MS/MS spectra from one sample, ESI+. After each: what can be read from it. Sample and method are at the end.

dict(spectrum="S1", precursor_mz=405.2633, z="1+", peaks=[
    (131.084, 68),
    (159.117, 94),
    (197.133, 89),
    (223.149, 90),
    (229.157, 81),
    (251.177, 73),
    (305.222, 164),
    (323.239, 228),
    (333.222, 75),
    (351.231, 579, "C24H31O2+ (loss of 3 H2O)"),
    (352.235, 123),
    (369.239, 787, "C24H33O3+ (loss of 2 H2O)"),
    (370.243, 195),
    (371.258, 72),
    (387.252, 999, "C24H35O4+ (loss of H2O)"),
    (388.258, 224),
    (389.266, 82),
    (405.264, 186, "C24H37O5+ (precursor)")
])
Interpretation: [M+H]+ of C24H36O5. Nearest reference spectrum 3a-7,12-diketo-cholanic-acid, CC(CCC(=O)O)C1CCC2C3C(=O)CC4CC(O)CCC4(C)C3CC(=O)C12C; the fit is partial, so an isomer is as likely. Alternative with the same formula: CC(CCC(=O)O)C1CCC2C3C(=O)C(=O)C4CC(O)CCC4(C)C3CCC12C. Compound class: Lipids and lipid-like molecules / Steroids and steroid derivatives. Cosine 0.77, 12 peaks. It comes off at 4.2 min.

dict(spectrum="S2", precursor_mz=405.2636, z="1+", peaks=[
    (195.116, 84, "C15H15+"),
    (197.132, 76, "C15H17+"),
    (209.128, 69),
    (211.146, 76, "C16H19+ (loss of C8H18O5)"),
    (305.225, 186, "C23H29+ (loss of CH8O5)"),
    (306.227, 84),
    (323.237, 299, "C23H31O+ (loss of CH6O4)"),
    (324.237, 94),
    (333.221, 132, "C24H29O+ (loss of H8O4)"),
    (351.231, 684, "C24H31O2+ (loss of 3 H2O)"),
    (352.232, 118),
    (369.241, 999, "C24H33O3+ (loss of 2 H2O)"),
    (370.244, 160),
    (371.256, 91),
    (387.252, 921, "C24H35O4+ (loss of H2O)"),
    (388.255, 195),
    (389.265, 103),
    (405.260, 166, "C24H37O5+ (precursor)")
])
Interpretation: 3a-7,12-diketo-cholanic-acid, C24H36O5, [M+H]+, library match (level 2). SMILES CC(CCC(=O)O)C1CCC2C3C(=O)CC4CC(O)CCC4(C)C3CC(=O)C12C. Compound class: Lipids and lipid-like molecules / Steroids and steroid derivatives. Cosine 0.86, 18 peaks. It comes off at 4.3 min.

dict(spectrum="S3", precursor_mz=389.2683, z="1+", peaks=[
    (193.125, 76),
    (197.130, 73, "C15H17+ (loss of C9H20O4)"),
    (209.132, 75, "C16H17+ (loss of C8H20O4)"),
    (227.144, 66),
    (245.151, 209, "C16H21O2+ (loss of C8H16O2)"),
    (271.167, 104, "C18H23O2+ (loss of C6H14O2)"),
    (317.226, 96, "C24H29+ (loss of H8O4)"),
    (335.236, 293, "C24H31O+ (loss of 3 H2O)"),
    (336.234, 60),
    (351.235, 71),
    (353.246, 999, "C24H33O2+ (loss of 2 H2O)"),
    (354.249, 227),
    (355.259, 65),
    (369.241, 145),
    (370.252, 62),
    (371.257, 556, "C24H35O3+ (loss of H2O)"),
    (372.259, 121),
    (389.267, 768, "C24H37O4+ (precursor)")
])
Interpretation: Composition C24H37O4+; not identified further. Class: Steroids and steroid derivatives. It comes off at 4.4 min.

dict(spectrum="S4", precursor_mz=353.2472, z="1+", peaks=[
    (143.085, 255, "C11H11+"),
    (145.099, 139, "C11H13+"),
    (165.070, 135, "C13H9+ (loss of C11H24O2)"),
    (169.103, 128),
    (183.114, 115),
    (209.132, 136, "C16H17+ (loss of C8H16O2)"),
    (225.160, 140),
    (235.149, 185),
    (245.152, 559, "C16H21O2+ (loss of C8H12)"),
    (253.158, 202, "C18H21O+ (loss of C6H12O)"),
    (271.168, 427, "C18H23O2+ (loss of C6H10)"),
    (272.171, 194),
    (285.181, 147, "C19H25O2+ (loss of C5H8)"),
    (297.183, 219, "C20H25O2+ (loss of C4H8)"),
    (317.230, 140),
    (335.238, 189),
    (336.241, 203, "C24H32O+•"),
    (353.245, 999, "C24H33O2+ (precursor)")
])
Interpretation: Composition C24H33O2+; not identified further. Class: Steroids and steroid derivatives. Possibly formed in the source. It comes off at 4.5 min.

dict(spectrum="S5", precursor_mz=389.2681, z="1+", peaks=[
    (169.100, 58, "C13H13+"),
    (193.122, 60, "C12H17O2+ (loss of C12H20O2)"),
    (195.135, 56),
    (197.132, 59, "C15H17+ (loss of C9H20O4)"),
    (209.132, 59, "C16H17+ (loss of C8H20O4)"),
    (227.141, 61, "C16H19O+ (loss of C8H18O3)"),
    (243.138, 68),
    (245.152, 94, "C16H21O2+ (loss of C8H16O2)"),
    (271.167, 92, "C18H23O2+ (loss of C6H14O2)"),
    (317.225, 81, "C24H29+ (loss of H8O4)"),
    (335.235, 343, "C24H31O+ (loss of 3 H2O)"),
    (336.240, 117),
    (353.246, 999, "C24H33O2+ (loss of 2 H2O)"),
    (354.250, 181),
    (369.242, 100),
    (371.257, 564, "C24H35O3+ (loss of H2O)"),
    (372.261, 97),
    (389.267, 738, "C24H37O4+ (precursor)")
])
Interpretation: Composition C24H37O4+; not identified further. Class: Steroids and steroid derivatives. It comes off at 4.5 min.

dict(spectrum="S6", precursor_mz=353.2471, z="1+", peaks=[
    (145.102, 190),
    (165.070, 123, "C13H9+ (loss of C11H24O2)"),
    (170.108, 110, "C13H14+•"),
    (183.115, 121, "C14H15+ (loss of C10H18O2)"),
    (197.134, 124),
    (209.133, 120),
    (210.138, 109, "C16H18+•"),
    (225.166, 118),
    (227.140, 109, "C16H19O+ (loss of C8H14O)"),
    (235.148, 159, "C18H19+ (loss of C6H14O2)"),
    (245.153, 425, "C16H21O2+ (loss of C8H12)"),
    (253.158, 169, "C18H21O+ (loss of C6H12O)"),
    (271.169, 362, "C18H23O2+ (loss of C6H10)"),
    (285.182, 98, "C19H25O2+ (loss of C5H8)"),
    (297.184, 107, "C20H25O2+ (loss of C4H8)"),
    (317.223, 172, "C24H29+ (loss of 2 H2O)"),
    (335.238, 298),
    (353.248, 999, "C24H33O2+ (precursor)")
])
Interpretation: Composition C24H33O2+; not identified further. Class: Steroids and steroid derivatives. Possibly formed in the source. It comes off at 4.5 min.

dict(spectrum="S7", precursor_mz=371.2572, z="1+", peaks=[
    (145.101, 159, "C11H13+"),
    (159.115, 79, "C12H15+"),
    (173.133, 95),
    (193.122, 83, "C12H17O2+ (loss of C12H18O)"),
    (209.128, 89),
    (210.141, 88),
    (211.148, 95, "C16H19+ (loss of C8H16O3)"),
    (225.125, 95, "C16H17O+ (loss of C8H18O2)"),
    (241.157, 130, "C17H21O+ (loss of C7H14O2)"),
    (252.202, 77),
    (281.186, 99),
    (317.228, 73),
    (335.235, 146, "C24H31O+ (loss of 2 H2O)"),
    (336.239, 119),
    (353.247, 857, "C24H33O2+ (loss of H2O)"),
    (354.249, 130),
    (355.261, 73),
    (371.257, 999, "C24H35O3+ (precursor)")
])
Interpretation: Composition C24H35O3+; not identified further. Class: Steroids and steroid derivatives. It comes off at 4.5 min.

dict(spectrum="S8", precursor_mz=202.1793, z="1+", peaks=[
    (102.074, 31),
    (159.946, 24),
    (174.184, 210, "C10H24NO+ (loss of CO)"),
    (184.146, 18),
    (184.169, 153, "C11H22NO+ (loss of H2O)"),
    (185.171, 18),
    (202.179, 999, "C11H24NO2+ (precursor)")
])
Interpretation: Likely formula C11H23NO2 ([M+H]+, ion C11H24NO2+). It comes off at 4.5 min.
Candidates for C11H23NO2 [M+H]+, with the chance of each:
- CCCCCCCCN(C=O)CCO (in silico) 0.18
- none of these 0.82

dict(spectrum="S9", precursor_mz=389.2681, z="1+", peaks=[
    (143.086, 66, "C11H11+"),
    (169.099, 57),
    (173.134, 49),
    (193.123, 81),
    (197.132, 48, "C15H17+ (loss of C9H20O4)"),
    (199.149, 68),
    (245.153, 169, "C16H21O2+ (loss of C8H16O2)"),
    (271.170, 138),
    (317.226, 92, "C24H29+ (loss of H8O4)"),
    (335.237, 359, "C24H31O+ (loss of 3 H2O)"),
    (336.239, 62),
    (351.231, 56),
    (353.246, 999, "C24H33O2+ (loss of 2 H2O)"),
    (354.253, 218, "C24H34O2+•"),
    (369.241, 131),
    (371.256, 555, "C24H35O3+ (loss of H2O)"),
    (372.262, 145),
    (389.268, 753, "C24H37O4+ (precursor)")
])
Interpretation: Composition C24H37O4+; not identified further. Class: Steroids and steroid derivatives. It comes off at 4.5 min.

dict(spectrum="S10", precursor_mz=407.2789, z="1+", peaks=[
    (145.100, 86, "C11H13+"),
    (147.116, 98, "C11H15+"),
    (197.130, 120),
    (213.163, 206, "C16H21+ (loss of C8H18O5)"),
    (243.136, 299),
    (245.153, 86, "C16H21O2+ (loss of C8H18O3)"),
    (307.242, 201, "C23H31+ (loss of CH8O5)"),
    (325.251, 103, "C23H33O+ (loss of CH6O4)"),
    (335.240, 193),
    (351.232, 98),
    (353.247, 999, "C24H33O2+ (loss of 3 H2O)"),
    (354.249, 297),
    (369.241, 305),
    (371.256, 386, "C24H35O3+ (loss of 2 H2O)"),
    (372.261, 99),
    (387.251, 161),
    (389.268, 489, "C24H37O4+ (loss of H2O)"),
    (407.276, 224, "C24H39O5+ (precursor)")
])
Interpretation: Formula C24H38O5, ion [M+H]+. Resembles 3-alpha-7-beta-12-keto (OC(=O)CCC(C)C1CCC2C3C(O)CC4CC(O)CCC4(C)C3CC(=O)C12C) but not peak for peak; possibly an isomer. (Lipids and lipid-like molecules / Steroids and steroid derivatives). It comes off at 4.5 min.

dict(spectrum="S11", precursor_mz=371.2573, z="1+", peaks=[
    (159.121, 245),
    (173.133, 150),
    (181.097, 145),
    (197.133, 166),
    (209.130, 111),
    (225.170, 116),
    (229.156, 108, "C16H21O+ (loss of C8H14O2)"),
    (243.137, 250, "C16H19O2+ (loss of C8H16O)"),
    (245.146, 148),
    (259.169, 113, "C17H23O2+ (loss of C7H12O)"),
    (267.179, 119),
    (311.195, 116),
    (335.234, 435, "C24H31O+ (loss of 2 H2O)"),
    (351.240, 111),
    (353.245, 999, "C24H33O2+ (loss of H2O)"),
    (369.189, 208),
    (369.241, 245),
    (371.255, 817, "C24H35O3+ (precursor)")
])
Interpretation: Composition C24H35O3+; not identified further. It comes off at 4.5 min.

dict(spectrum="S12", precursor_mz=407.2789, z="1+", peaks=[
    (197.131, 58, "C15H17+"),
    (199.146, 63, "C15H19+"),
    (213.163, 112, "C16H21+ (loss of C8H18O5)"),
    (243.137, 184),
    (245.149, 67),
    (307.242, 179),
    (308.245, 73),
    (335.237, 166, "C24H31O+ (loss of H8O4)"),
    (351.231, 72),
    (353.247, 999, "C24H33O2+ (loss of 3 H2O)"),
    (354.250, 232),
    (369.244, 235),
    (371.258, 432, "C24H35O3+ (loss of 2 H2O)"),
    (372.260, 140),
    (387.249, 90),
    (389.268, 567, "C24H37O4+ (loss of H2O)"),
    (390.271, 128),
    (407.278, 231, "C24H39O5+ (precursor)")
])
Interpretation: Level 3: C24H38O5 | [M+H]+ | 3-alpha-7-beta-12-keto or isomer | CC(CCC(=O)O)C1CCC2C3C(O)CC4CC(O)CCC4(C)C3CC(=O)C12C. (Lipids and lipid-like molecules / Steroids and steroid derivatives). It comes off at 4.5 min.

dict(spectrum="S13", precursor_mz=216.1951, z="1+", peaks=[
    (135.115, 73, "C10H15+ (loss of C2H11NO2)"),
    (138.133, 49),
    (140.999, 55),
    (156.172, 164),
    (174.184, 946, "C10H24NO+ (loss of C2H2O)"),
    (188.165, 181),
    (192.961, 46),
    (198.183, 161, "C12H24NO+ (loss of H2O)"),
    (216.194, 999, "C12H26NO2+ (precursor)")
])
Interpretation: Likely formula C12H25NO2 ([M+H]+, ion C12H26NO2+). Class: Carboxylic acids and derivatives. It comes off at 4.6 min.
Candidates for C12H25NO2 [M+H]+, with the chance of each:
- CCCCCCCCN(CCO)C(C)=O (in silico) 0.20
- none of these 0.80

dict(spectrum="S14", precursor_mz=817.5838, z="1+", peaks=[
    (159.112, 26),
    (187.149, 21),
    (213.162, 28),
    (239.176, 28),
    (245.154, 33),
    (247.172, 24),
    (255.208, 22),
    (337.252, 45, "C24H33O+"),
    (355.263, 999, "C24H35O2+"),
    (356.266, 205),
    (357.272, 26),
    (373.273, 562, "C24H37O3+"),
    (374.275, 149),
    (375.280, 23),
    (391.283, 60, "C24H39O4+"),
    (799.574, 75),
    (800.572, 40),
    (817.582, 215, "C48H81O10+ (precursor)")
])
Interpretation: Composition C48H81O10+; not identified further. Class: Steroids and steroid derivatives. It comes off at 4.8 min.

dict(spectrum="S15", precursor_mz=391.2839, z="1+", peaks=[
    (133.101, 52, "C10H13+"),
    (135.117, 40, "C10H15+"),
    (157.102, 52),
    (159.117, 52),
    (161.132, 63, "C12H17+"),
    (171.116, 37),
    (213.162, 141, "C16H21+ (loss of C8H18O4)"),
    (227.179, 38),
    (241.196, 38),
    (245.155, 39),
    (259.168, 41, "C17H23O2+ (loss of C7H16O2)"),
    (261.182, 49, "C17H25O2+ (loss of C7H14O2)"),
    (337.251, 78, "C24H33O+ (loss of 3 H2O)"),
    (355.262, 999, "C24H35O2+ (loss of 2 H2O)"),
    (356.265, 189),
    (371.253, 42),
    (373.274, 242, "C24H37O3+ (loss of H2O)"),
    (374.284, 55)
])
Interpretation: Composition C24H39O4+; not identified further. Class: Steroids and steroid derivatives. It comes off at 4.8 min.

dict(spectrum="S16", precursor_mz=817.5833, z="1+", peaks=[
    (145.100, 23),
    (147.117, 25),
    (211.147, 29),
    (213.162, 36),
    (245.157, 32),
    (319.245, 32),
    (337.253, 75),
    (355.263, 999, "C24H35O2+"),
    (356.265, 303),
    (373.273, 605, "C24H37O3+"),
    (374.277, 172),
    (375.280, 26),
    (391.282, 68, "C24H39O4+"),
    (392.287, 25),
    (781.562, 25),
    (799.575, 61),
    (800.575, 74),
    (817.582, 226, "C48H81O10+ (precursor)")
])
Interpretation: Composition C48H81O10+; not identified further. Class: Steroids and steroid derivatives. It comes off at 4.8 min.

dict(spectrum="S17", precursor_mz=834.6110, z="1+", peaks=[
    (161.132, 38),
    (175.150, 50),
    (201.165, 50),
    (214.177, 46),
    (337.252, 72, "C24H33O+"),
    (355.262, 999, "C24H35O2+"),
    (356.268, 323),
    (373.275, 631, "C27H35N+•"),
    (374.279, 190),
    (391.284, 60, "C24H39O4+"),
    (426.248, 49, "C22H36NO7+"),
    (426.320, 569, "C24H44NO5+"),
    (427.324, 127),
    (431.278, 472, "C26H39O5+"),
    (449.295, 44),
    (817.588, 235),
    (818.587, 104, "C48H82O10+•"),
    (834.599, 40, "C48H84NO10+ (precursor)")
])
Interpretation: Composition C48H84NO10+; not identified further. Class: Steroids and steroid derivatives. It comes off at 4.8 min.

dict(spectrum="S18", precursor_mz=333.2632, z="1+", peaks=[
    (81.070, 201, "C6H9+"),
    (95.085, 113, "C7H11+"),
    (105.068, 65),
    (109.099, 97),
    (111.079, 65, "C7H11O+"),
    (127.111, 182, "C8H15O+"),
    (133.101, 113, "C10H13+"),
    (137.134, 82),
    (149.134, 74),
    (169.122, 108, "C10H17O2+ (loss of C8H20O3)"),
    (181.158, 94, "C12H21O+ (loss of C6H16O4)"),
    (187.132, 123, "C10H19O3+ (loss of C8H18O2)"),
    (209.156, 68),
    (217.138, 75),
    (243.210, 68, "C18H27+ (loss of H10O5)"),
    (279.231, 999, "C18H31O2+ (loss of 3 H2O)"),
    (280.232, 152),
    (297.239, 393, "C18H33O3+ (loss of 2 H2O)")
])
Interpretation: Likely formula C18H36O5 ([M+H]+, ion C18H37O5+). Class: Fatty Acyls. It comes off at 4.9 min.
Candidates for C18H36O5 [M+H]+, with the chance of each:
- 10,11,12-trihydroxyoctadecanoic acid, CCCCCCC(O)C(O)C(O)CCCCCCCCC(=O)O 0.09
- 9,11,12-trihydroxyoctadecanoic acid, CCCCCCC(O)C(O)CC(O)CCCCCCCC(=O)O 0.04
- 9,10,12-trihydroxyoctadecanoic acid, CCCCCCC(O)CC(O)C(O)CCCCCCCC(=O)O 0.04
- Isophloionolic acid, O=C(O)CCCCCCCC(O)C(O)CCCCCCCCO 0.03
- none of these 0.80

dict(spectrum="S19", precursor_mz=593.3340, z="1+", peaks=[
    (121.088, 29),
    (180.100, 854, "C10H14NO2+"),
    (181.102, 43),
    (211.128, 28),
    (283.147, 27),
    (301.156, 31),
    (303.169, 999, "C17H23N2O3+"),
    (304.171, 256),
    (305.184, 48, "C17H25N2O3+"),
    (343.162, 75, "C19H23N2O4+"),
    (344.173, 82, "C22H22N3O+"),
    (345.180, 30),
    (468.246, 176, "C26H34N3O5+ (loss of C7H11NO)"),
    (469.252, 49),
    (511.184, 46),
    (512.201, 34),
    (590.164, 30),
    (593.328, 184, "C33H45N4O6+ (precursor)")
])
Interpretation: Likely formula C33H44N4O6 ([M+H]+, ion C33H45N4O6+). Class: Tetrapyrroles and derivatives. It comes off at 4.9 min.
Candidates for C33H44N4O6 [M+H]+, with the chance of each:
- Urobilinogen, CCC1=C(C)C(Cc2[nH]c(Cc3[nH]c(CC4NC(=O)C(C)=C4CC)c(C)c3CCC(=O)O)c(CCC(=O)O)c2C)NC1=O 0.47
- CCC1=C(C)C(Cc2[nH]c(Cc3[nH]c(CC4NC(=O)C(CC)=C4C)c(C)c3CCC(=O)O)c(CCC(=O)O)c2C)NC1=O 0.14
- none of these 0.39

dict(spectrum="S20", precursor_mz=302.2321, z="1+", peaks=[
    (83.081, 59),
    (86.095, 721, "C5H12N+"),
    (87.100, 40),
    (111.117, 52, "C8H15+ (loss of C8H17NO4)"),
    (130.086, 34, "C6H12NO2+ (loss of C10H20O2)"),
    (132.101, 999, "C6H14NO2+ (loss of C10H18O2)"),
    (133.106, 160),
    (153.127, 72, "C10H17O+ (loss of C6H15NO3)"),
    (180.101, 56),
    (190.095, 34),
    (238.215, 120, "C15H28NO+ (loss of CH2O2 + H2O)"),
    (239.220, 72),
    (253.187, 35),
    (256.229, 251),
    (266.210, 52, "C16H28NO2+ (loss of 2 H2O)"),
    (284.220, 591, "C16H30NO3+ (loss of H2O)"),
    (285.223, 130),
    (302.233, 526, "C16H32NO4+ (precursor)")
])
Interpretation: Level 3: C16H31NO4 | [M+H]+ | 3-hydroxydecanoyl leucine or isomer | CCCCCCCC(O)CC(=O)NC(CC(C)C)C(=O)O. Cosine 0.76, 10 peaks. It comes off at 4.9 min.

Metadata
Organism or sample type: Homo sapiens
Instrument: maXis impact HD
Method: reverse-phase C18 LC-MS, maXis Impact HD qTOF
Material: stool (fecal swab)
Extract: 90% ethanol-water
Study: American Gut Phase 1 - Metabolomics
